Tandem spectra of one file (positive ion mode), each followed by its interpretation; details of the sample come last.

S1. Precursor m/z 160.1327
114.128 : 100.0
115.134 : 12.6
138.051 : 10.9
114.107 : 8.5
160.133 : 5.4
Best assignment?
Ion formula C8H18NO2+; adduct and structure open. Class: Carboxylic acids and derivatives. Confidence 1.00. Observed at 138 s.
Fragment ions: m/z 114.128 C7H16N+; m/z 160.133 C8H18NO2+ precursor

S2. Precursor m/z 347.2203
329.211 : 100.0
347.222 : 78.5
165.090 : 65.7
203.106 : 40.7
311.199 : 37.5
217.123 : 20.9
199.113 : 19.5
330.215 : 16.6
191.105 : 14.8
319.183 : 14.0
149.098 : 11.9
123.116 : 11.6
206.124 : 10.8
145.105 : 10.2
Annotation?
Ion formula C21H31O4+; adduct and structure open. Confidence 0.95. Observed at 211 s.
Fragment ions: m/z 123.116 C9H15+; m/z 165.090 C10H13O2+; m/z 203.106 C13H15O2+; m/z 311.199 C21H27O2+; m/z 329.211 C21H29O3+; m/z 347.222 C21H31O4+ precursor

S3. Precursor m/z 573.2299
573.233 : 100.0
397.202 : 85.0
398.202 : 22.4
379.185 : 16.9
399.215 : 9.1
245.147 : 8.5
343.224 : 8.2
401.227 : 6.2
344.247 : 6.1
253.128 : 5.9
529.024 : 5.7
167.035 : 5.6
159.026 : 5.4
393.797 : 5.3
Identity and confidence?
Ion formula C28H38NaO11+; adduct and structure open. Confidence 0.92. Observed at 214 s.
Fragment ions: m/z 159.026 C4H8NaO5+; m/z 253.128 C10H21O7+; m/z 343.224 C20H32NaO3+; m/z 397.202 C24H29O5+; m/z 401.227 C22H34NaO5+; m/z 573.233 C28H38NaO11+ precursor

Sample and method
Source: Homo sapiens
MS platform: maXis
Dataset: DrugMetabolism
Keywords: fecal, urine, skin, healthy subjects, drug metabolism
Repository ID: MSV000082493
